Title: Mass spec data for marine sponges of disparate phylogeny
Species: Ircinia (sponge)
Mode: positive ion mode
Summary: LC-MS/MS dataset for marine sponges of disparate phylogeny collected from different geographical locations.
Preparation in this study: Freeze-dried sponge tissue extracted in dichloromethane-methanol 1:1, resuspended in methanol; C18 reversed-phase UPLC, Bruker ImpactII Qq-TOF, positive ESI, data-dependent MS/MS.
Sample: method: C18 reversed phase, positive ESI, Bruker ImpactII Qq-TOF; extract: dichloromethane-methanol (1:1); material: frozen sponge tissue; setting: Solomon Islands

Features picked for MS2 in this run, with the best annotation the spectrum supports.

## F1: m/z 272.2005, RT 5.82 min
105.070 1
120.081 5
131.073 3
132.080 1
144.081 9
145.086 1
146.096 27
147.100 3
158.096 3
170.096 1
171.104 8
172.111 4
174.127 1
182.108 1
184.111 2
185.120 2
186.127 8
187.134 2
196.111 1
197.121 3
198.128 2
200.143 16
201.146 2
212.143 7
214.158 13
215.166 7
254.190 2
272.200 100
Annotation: Likely formula C18H25NO ([M+H]+, ion C18H26NO+).
Assigned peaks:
m/z 272.200 C18H26NO+ precursor
m/z 254.190 C18H24N+ (loss of H2O)
m/z 214.158 C15H20N+ (loss of C3H6O)
m/z 212.143 C15H18N+ (loss of C3H8O)
m/z 200.143 C14H18N+ (loss of C4H8O)
m/z 198.128 C14H16N+ (loss of C4H10O)
m/z 186.127 C13H16N+ (loss of C5H10O)
m/z 184.111 C13H14N+ (loss of C5H12O)
m/z 174.127 C12H16N+ (loss of C6H10O)
m/z 172.111 C12H14N+ (loss of C6H12O)
m/z 170.096 C12H12N+ (loss of C6H14O)
m/z 158.096 C11H12N+ (loss of C7H14O)
m/z 146.096 C10H12N+ (loss of C8H14O)
m/z 144.081 C10H10N+ (loss of C8H16O)
m/z 132.080 C9H10N+ (loss of C9H16O)
m/z 120.081 C8H10N+ (loss of C10H16O)
m/z 105.070 C8H9+ (loss of C10H17NO)

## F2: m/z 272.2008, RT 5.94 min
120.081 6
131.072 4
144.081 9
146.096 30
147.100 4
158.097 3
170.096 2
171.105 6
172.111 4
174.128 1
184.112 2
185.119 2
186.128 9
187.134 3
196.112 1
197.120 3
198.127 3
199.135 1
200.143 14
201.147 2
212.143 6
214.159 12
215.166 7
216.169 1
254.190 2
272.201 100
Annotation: Likely formula C18H25NO ([M+H]+, ion C18H26NO+).
Assigned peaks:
m/z 272.201 C18H26NO+ precursor
m/z 254.190 C18H24N+ (loss of H2O)
m/z 214.159 C15H20N+ (loss of C3H6O)
m/z 212.143 C15H18N+ (loss of C3H8O)
m/z 200.143 C14H18N+ (loss of C4H8O)
m/z 198.127 C14H16N+ (loss of C4H10O)
m/z 186.128 C13H16N+ (loss of C5H10O)
m/z 184.112 C13H14N+ (loss of C5H12O)
m/z 174.128 C12H16N+ (loss of C6H10O)
m/z 172.111 C12H14N+ (loss of C6H12O)
m/z 170.096 C12H12N+ (loss of C6H14O)
m/z 158.097 C11H12N+ (loss of C7H14O)
m/z 146.096 C10H12N+ (loss of C8H14O)
m/z 144.081 C10H10N+ (loss of C8H16O)
m/z 120.081 C8H10N+ (loss of C10H16O)

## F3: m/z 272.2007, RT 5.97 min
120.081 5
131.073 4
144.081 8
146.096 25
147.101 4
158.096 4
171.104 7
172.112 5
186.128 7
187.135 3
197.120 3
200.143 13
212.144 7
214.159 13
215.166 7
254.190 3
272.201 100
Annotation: Likely formula C18H25NO ([M+H]+, ion C18H26NO+).
Assigned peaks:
m/z 272.201 C18H26NO+ precursor
m/z 254.190 C18H24N+ (loss of H2O)
m/z 214.159 C15H20N+ (loss of C3H6O)
m/z 212.144 C15H18N+ (loss of C3H8O)
m/z 200.143 C14H18N+ (loss of C4H8O)
m/z 186.128 C13H16N+ (loss of C5H10O)
m/z 172.112 C12H14N+ (loss of C6H12O)
m/z 158.096 C11H12N+ (loss of C7H14O)
m/z 146.096 C10H12N+ (loss of C8H14O)
m/z 144.081 C10H10N+ (loss of C8H16O)
m/z 120.081 C8H10N+ (loss of C10H16O)

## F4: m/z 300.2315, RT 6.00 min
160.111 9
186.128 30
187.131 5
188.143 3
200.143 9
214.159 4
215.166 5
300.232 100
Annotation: C20H30NO+ fits the precursor and fragments; [M+H]+ of C20H29NO. Structure not assigned.
Assigned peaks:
m/z 300.232 C20H30NO+ precursor
m/z 214.159 C15H20N+ (loss of C5H10O)
m/z 200.143 C14H18N+ (loss of C6H12O)
m/z 188.143 C13H18N+ (loss of C7H12O)
m/z 186.128 C13H16N+ (loss of C7H14O)
m/z 160.111 C11H14N+ (loss of C9H16O)

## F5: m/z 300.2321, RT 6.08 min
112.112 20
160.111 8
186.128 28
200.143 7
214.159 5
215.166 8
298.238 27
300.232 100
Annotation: Unknown.

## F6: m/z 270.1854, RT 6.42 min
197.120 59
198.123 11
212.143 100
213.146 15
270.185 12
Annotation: Likely formula C18H23NO ([M+H]+, ion C18H24NO+).
Candidates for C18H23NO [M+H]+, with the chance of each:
CC(=O)CCc1c(C)[nH]c2cc3c(cc12)CCCCC3 0.14
something else 0.86
Assigned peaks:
m/z 270.185 C18H24NO+ precursor
m/z 212.143 C15H18N+ (loss of C3H6O)

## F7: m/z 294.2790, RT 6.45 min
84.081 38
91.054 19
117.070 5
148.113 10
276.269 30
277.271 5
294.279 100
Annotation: Likely formula C19H35NO ([M+H]+, ion C19H36NO+).
Candidates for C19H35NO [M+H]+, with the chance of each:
1,1-dicyclohexyl-3-pyrrolidin-1-ylpropan-1-ol, OC(CCN1CCCC1)(C1CCCCC1)C1CCCCC1 0.13
CCC(O)C(C)CCC(C)C=C1CC(C)C2CCCN2C1 0.05
CCCCC(C=C1CN2CCCC2C(C)(O)C1)CCCC 0.05
CCCC(C)CCC(C)C=C1CN2CCCC2C(C)(O)C1 (in silico) 0.03
something else 0.74
Assigned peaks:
m/z 294.279 C19H36NO+ precursor
m/z 276.269 C19H34N+ (loss of H2O)
m/z 148.113 C10H14N+ (loss of C9H22O)
m/z 117.070 C9H9+ (loss of C10H27NO)
m/z 91.054 C7H7+
m/z 84.081 C5H10N+

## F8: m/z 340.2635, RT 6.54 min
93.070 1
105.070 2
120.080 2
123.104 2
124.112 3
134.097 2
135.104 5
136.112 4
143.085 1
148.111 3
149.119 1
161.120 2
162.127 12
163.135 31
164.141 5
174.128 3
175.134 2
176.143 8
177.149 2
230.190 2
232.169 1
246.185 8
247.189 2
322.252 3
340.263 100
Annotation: Likely formula C23H33NO ([M+H]+, ion C23H34NO+).
Assigned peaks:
m/z 340.263 C23H34NO+ precursor
m/z 322.252 C23H32N+ (loss of H2O)
m/z 246.185 C16H24NO+ (loss of C7H10)
m/z 232.169 C15H22NO+ (loss of C8H12)
m/z 230.190 C16H24N+ (loss of C7H10O)
m/z 176.143 C12H18N+ (loss of C11H16O)
m/z 174.128 C12H16N+ (loss of C11H18O)
m/z 162.127 C11H16N+ (loss of C12H18O)
m/z 148.111 C10H14N+ (loss of C13H20O)
m/z 143.085 C11H11+ (loss of C12H23NO)
m/z 136.112 C9H14N+
m/z 134.097 C9H12N+
m/z 124.112 C8H14N+
m/z 120.080 C8H10N+
m/z 105.070 C8H9+
m/z 93.070 C7H9+

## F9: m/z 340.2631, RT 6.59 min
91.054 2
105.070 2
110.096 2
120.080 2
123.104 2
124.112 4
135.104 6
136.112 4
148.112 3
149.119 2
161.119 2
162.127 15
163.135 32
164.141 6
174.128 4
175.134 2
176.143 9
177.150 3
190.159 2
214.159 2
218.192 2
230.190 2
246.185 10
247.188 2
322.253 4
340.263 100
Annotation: Likely formula C23H33NO ([M+H]+, ion C23H34NO+).
Assigned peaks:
m/z 340.263 C23H34NO+ precursor
m/z 322.253 C23H32N+ (loss of H2O)
m/z 246.185 C16H24NO+ (loss of C7H10)
m/z 230.190 C16H24N+ (loss of C7H10O)
m/z 218.192 C15H24N+ (loss of C8H10O)
m/z 214.159 C15H20N+ (loss of C8H14O)
m/z 190.159 C13H20N+ (loss of C10H14O)
m/z 176.143 C12H18N+ (loss of C11H16O)
m/z 174.128 C12H16N+ (loss of C11H18O)
m/z 162.127 C11H16N+ (loss of C12H18O)
m/z 148.112 C10H14N+ (loss of C13H20O)
m/z 136.112 C9H14N+
m/z 124.112 C8H14N+
m/z 120.080 C8H10N+
m/z 110.096 C7H12N+
m/z 105.070 C8H9+
m/z 91.054 C7H7+

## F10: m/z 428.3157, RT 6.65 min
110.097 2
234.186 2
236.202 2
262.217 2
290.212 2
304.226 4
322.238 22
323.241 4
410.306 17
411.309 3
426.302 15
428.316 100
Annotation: Likely formula C27H41NO3 ([M+H]+, ion C27H42NO3+).
Candidates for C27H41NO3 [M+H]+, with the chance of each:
Sipeimone, CC1CCC2N(C1)CC1C3CC4C(CC(=O)C5CC(=O)CCC54C)C3CCC1C2(C)O 0.10
something else 0.90
Assigned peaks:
m/z 428.316 C27H42NO3+ precursor
m/z 410.306 C27H40NO2+ (loss of H2O)
m/z 322.238 C19H32NO3+ (loss of C8H10)
m/z 304.226 C19H30NO2+ (loss of C8H12O)
m/z 290.212 C18H28NO2+ (loss of C9H14O)
m/z 262.217 C17H28NO+ (loss of C10H14O2)
m/z 236.202 C15H26NO+ (loss of C12H16O2)
m/z 234.186 C15H24NO+ (loss of C12H18O2)
m/z 110.097 C7H12N+

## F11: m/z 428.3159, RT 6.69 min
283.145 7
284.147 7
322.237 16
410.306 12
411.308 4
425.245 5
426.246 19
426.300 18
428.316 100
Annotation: Not annotated.

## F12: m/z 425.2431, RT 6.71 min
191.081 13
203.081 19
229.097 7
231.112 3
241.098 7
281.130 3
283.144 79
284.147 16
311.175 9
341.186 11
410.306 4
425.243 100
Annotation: Likely formula C25H32N2O4 ([M+H]+, ion C25H33N2O4+).
Assigned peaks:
m/z 425.243 C25H33N2O4+ precursor
m/z 341.186 C20H25N2O3+ (loss of C5H8O)
m/z 311.175 C19H23N2O2+ (loss of C6H10O2)
m/z 283.144 C17H19N2O2+ (loss of C8H14O2)
m/z 241.098 C14H13N2O2+ (loss of C11H20O2)
m/z 231.112 C13H15N2O2+ (loss of C12H18O2)
m/z 229.097 C13H13N2O2+ (loss of C12H20O2)
m/z 203.081 C11H11N2O2+
m/z 191.081 C10H11N2O2+
